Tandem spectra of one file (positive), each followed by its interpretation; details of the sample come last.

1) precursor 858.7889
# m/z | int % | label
71.0853 | 44 | C5H11+
74.9014 | 23 | 
85.1009 | 35 | C6H13+
310.9178 | 30 | 
380.3588 | 34 | 
537.5206 | 100 | C35H69O3+
575.5006 | 83 | C37H67O4+
585.5208 | 42 | C39H69O3+
601.5097 | 40 | 
711.6559 | 34 | 
805.0511 | 37 | 
Annotation: Ion C55H104NO5+, likely [M+NH4]+ of C55H100O5; structure open.

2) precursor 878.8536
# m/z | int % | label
71.0854 | 45 | C5H11+
85.1009 | 28 | C6H13+
265.8614 | 17 | 
291.7340 | 16 | 
565.5515 | 34 | C37H73O3+
577.5201 | 18 | 
579.5671 | 40 | C38H75O3+
591.5449 | 19 | 
605.5874 | 100 | C40H77O3+
844.4840 | 20 | 
Annotation: Ion C56H112NO5+, likely [M+NH4]+ of C56H108O5; structure open.

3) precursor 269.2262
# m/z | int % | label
56.0544 | 15 | 
81.0697 | 34 | C6H9+
93.0697 | 32 | C7H9+
95.0851 | 50 | C7H11+
119.0850 | 34 | C9H11+
269.2252 | 100 | C20H29+ (precursor)
Annotation: Composition C20H29+; not identified further.
Structure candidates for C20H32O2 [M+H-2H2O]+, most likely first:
Methandriol, CC12CCC(O)CC1=CCC1C2CCC2(C)C1CCC2(C)O, p=0.14
something else, p=0.86

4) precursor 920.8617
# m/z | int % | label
291.9413 | 21 | 
358.0322 | 23 | 
371.3072 | 23 | 
449.8384 | 22 | 
525.9873 | 21 | 
591.5310 | 32 | C38H71O4+
593.5438 | 27 | 
605.5463 | 53 | C39H73O4+
607.5624 | 28 | C39H75O4+
619.5612 | 100 | C40H75O4+
621.5749 | 51 | 
633.5740 | 38 | 
647.5949 | 45 | C42H79O4+
649.5974 | 29 | 
Annotation: Level 4: C58H114NO6+.

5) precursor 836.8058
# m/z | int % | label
71.0854 | 30 | C5H11+
83.0855 | 5 | C6H11+
85.1009 | 22 | C6H13+
97.1004 | 5 | C7H13+
113.1321 | 4 | C8H17+
154.0024 | 4 | 
347.0354 | 4 | 
537.5230 | 36 | C35H69O3+
551.5040 | 9 | C35H67O4+
563.5386 | 100 | C37H71O3+
565.5529 | 18 | C37H73O3+
577.5148 | 14 | 
768.4252 | 5 | 
Annotation: Tentative composition C53H106NO5+.

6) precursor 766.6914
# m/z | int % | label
467.4038 | 46 | 
493.4235 | 71 | C31H57O4+
495.4376 | 100 | C31H59O4+
521.4509 | 89 | 
548.5026 | 32 | C35H66NO3+
549.4831 | 75 | C35H65O4+
662.1134 | 40 | 
706.5365 | 36 | 
718.2914 | 35 | 
Annotation: Formula only (level 4): ion C47H92NO6+; adduct uncertain.

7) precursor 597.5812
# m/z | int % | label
71.0852 | 83 | C5H11+
191.8272 | 71 | 
313.2740 | 100 | C19H37O3+
327.2887 | 94 | C20H39O3+
415.3865 | 82 | 
Annotation: Composition C38H77O4+; not identified further.

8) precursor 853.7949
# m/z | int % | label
71.0852 | 6 | C5H11+
83.0852 | 5 | C6H11+
95.0854 | 10 | C7H11+
109.1010 | 6 | C8H13+
240.2394 | 5 | 
551.4974 | 11 | 
552.5040 | 35 | 
553.5087 | 60 | 
554.5122 | 45 | C34H68NO4+
577.5125 | 9 | C32H69N2O6+
578.5204 | 53 | 
579.4365 | 6 | 
579.5225 | 100 | 
580.5273 | 90 | C36H70NO4+
Annotation: Composition C52H105N2O6+; not identified further. This ion alone may not settle the call.

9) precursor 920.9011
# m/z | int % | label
71.0853 | 20 | C5H11+
85.1008 | 21 | C6H13+
97.1010 | 9 | C7H13+
111.1164 | 7 | C8H15+
247.7227 | 5 | 
300.7919 | 6 | 
373.6628 | 6 | 
387.3309 | 7 | 
551.4977 | 11 | 
577.5150 | 8 | 
602.1459 | 6 | 
621.6138 | 21 | C41H81O3+
647.6328 | 100 | C43H83O3+
649.6436 | 14 | 
Annotation: Tentative composition C59H118NO5+.

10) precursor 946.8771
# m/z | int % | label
76.8973 | 17 | 
244.0233 | 19 | 
244.0501 | 22 | 
315.1064 | 19 | 
591.5290 | 77 | 
619.5612 | 70 | C40H75O4+
631.5626 | 33 | C41H75O4+
647.5933 | 100 | C42H79O4+
659.5944 | 44 | C43H79O4+
854.5190 | 22 | 
937.4493 | 21 | 
Annotation: [M+NH4]+ of TG 57:2, C60H112O6 (rule-based lipid annotation).

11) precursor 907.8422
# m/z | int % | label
256.0817 | 26 | 
267.9573 | 25 | 
501.3577 | 32 | 
579.5197 | 57 | 
580.5170 | 33 | 
581.7546 | 26 | 
605.5402 | 52 | 
606.5441 | 85 | C38H72NO4+
607.5511 | 100 | 
608.5613 | 69 | C38H74NO4+
632.5566 | 30 | 
633.5600 | 48 | 
634.5736 | 63 | C40H76NO4+
709.4862 | 31 | 
Annotation: Composition C56H111N2O6+; not identified further. This ion alone may not settle the call.

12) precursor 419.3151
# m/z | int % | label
57.0701 | 41 | C4H9+
65.0879 | 14 | 
71.0854 | 84 | C5H11+
85.1012 | 68 | C6H13+
149.0225 | 100 | C8H5O3+
201.0688 | 19 | 
Annotation: Precursor ion composition C26H43O4+; no structure assigned.

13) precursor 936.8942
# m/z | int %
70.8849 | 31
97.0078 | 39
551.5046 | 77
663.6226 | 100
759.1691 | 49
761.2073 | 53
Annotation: Lipid: TG 56:0 (C59H114O6, [M+NH4]+). Only the total of carbons and double bonds is known.

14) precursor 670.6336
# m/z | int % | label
52.9512 | 12 | 
59.0609 | 14 | 
211.8233 | 21 | 
275.1069 | 17 | 
313.2731 | 68 | C19H37O3+
397.3664 | 50 | C25H49O3+
465.8677 | 18 | 
635.5972 | 100 | C41H79O4+ loss of H2O + NH3
Annotation: Level 3: DG 16:0_22:0 | C41H80O5 | [M+NH4]+.

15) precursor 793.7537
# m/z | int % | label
59.0605 | 100 | C2H7N2+
78.9300 | 15 | 
366.2605 | 16 | 
438.1316 | 16 | 
452.9901 | 16 | 
768.9229 | 19 | 
Annotation: Composition C53H97N2O2+; not identified further. This ion alone may not settle the call.

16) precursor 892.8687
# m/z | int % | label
71.0854 | 30 | C5H11+
85.1009 | 24 | C6H13+
97.1009 | 4 | C7H13+
99.1164 | 5 | C7H15+
565.5530 | 15 | C37H73O3+
577.5162 | 15 | 
591.5699 | 7 | C39H75O3+
593.5845 | 39 | C39H77O3+
605.5483 | 8 | 
619.6001 | 100 | C41H79O3+
621.6233 | 5 | 
Annotation: Tentative composition C57H114NO5+.

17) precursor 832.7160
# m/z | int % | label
184.0727 | 100 | C5H15NO4P+
832.7101 | 8 | C48H99NO7P+ (precursor)
Annotation: Level 3: PC O-40:0 | C48H98NO7P | [M+H]+.

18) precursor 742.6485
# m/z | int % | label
61.9154 | 24 | 
68.0084 | 20 | 
175.1052 | 25 | 
369.3498 | 100 | C27H45+
649.2781 | 29 | 
716.6426 | 32 | C50H84O2+•
Annotation: cholesteryl ester; CE 24:6; C51H80O2; [M+NH4]+.

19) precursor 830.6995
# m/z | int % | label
61.9708 | 6 | 
102.9842 | 7 | 
132.8752 | 7 | 
184.0725 | 68 | C5H15NO4P+
304.6669 | 8 | 
367.8844 | 8 | 
615.7781 | 11 | 
689.5361 | 10 | 
689.6414 | 100 | C45H85O4+
Annotation: Lipid: PC O-40:1 (C48H96NO7P, [M+H]+).

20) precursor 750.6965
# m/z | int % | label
112.8563 | 25 | 
120.0577 | 24 | 
186.8567 | 32 | 
339.2876 | 100 | C21H39O3+
399.2999 | 27 | 
451.4098 | 55 | 
534.1111 | 31 | 
715.6541 | 71 | C47H87O4+ loss of H2O + NH3
Annotation: DG 18:1_26:1, C47H88O5, [M+NH4]+; diacylglycerol by its class-specific fragments. Chain lengths come from the fragments; sn-positions and double-bond positions are open.

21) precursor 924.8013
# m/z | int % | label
182.8778 | 18 | 
203.1785 | 20 | C15H23+
313.2491 | 27 | 
337.3005 | 19 | 
339.2870 | 28 | C21H39O3+
577.5148 | 100 | C37H69O4+
625.5140 | 78 | C41H69O4+
651.5264 | 68 | 
Annotation: Ion C59H106NO6+, likely [M+NH4]+ of C59H102O6; structure open.

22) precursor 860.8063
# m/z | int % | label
77.0349 | 30 | 
133.1547 | 27 | 
249.9009 | 31 | 
575.4966 | 39 | 
577.5174 | 100 | C37H69O4+
592.2502 | 31 | 
603.5352 | 73 | C39H71O4+
Annotation: Ion C55H106NO5+, likely [M+NH4]+ of C55H102O5; structure open.

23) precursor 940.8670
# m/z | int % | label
71.0854 | 89 | C5H11+
82.0838 | 33 | 
85.1007 | 68 | C6H13+
101.8884 | 36 | 
143.9693 | 44 | 
181.1522 | 38 | 
275.2809 | 40 | 
545.6188 | 46 | 
593.5834 | 100 | C39H77O3+
840.7803 | 43 | C55H102NO4+
Annotation: Composition C61H114NO5+; not identified further. This ion alone may not settle the call.

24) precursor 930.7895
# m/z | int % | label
184.0728 | 100 | C5H15NO4P+
254.7147 | 10 | 
469.5157 | 11 | 
496.4998 | 10 | 
622.2181 | 11 | 
Annotation: [M+H]+ of PC 46:0, C54H108NO8P (rule-based lipid annotation).

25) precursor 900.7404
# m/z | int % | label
184.0726 | 100 | C5H15NO4P+
900.7388 | 9 | C52H103NO8P+ (precursor)
Annotation: Ion C52H103NO8P+, likely [M+H]+ of C52H102NO8P; structure open.

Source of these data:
Sample origin: Homo sapiens
Instrument: Thermo Q Exactive Orbitrap
Sample metadata: strain: CWR22res; genotype: empty vector control; material: prostate cancer cells; extract: butanol-methanol 1:1; chromatography: Reversed phase; Acquity CSH C18 (100 x 2.1mm, 1.7um); condition: CWR22res_EV
Project: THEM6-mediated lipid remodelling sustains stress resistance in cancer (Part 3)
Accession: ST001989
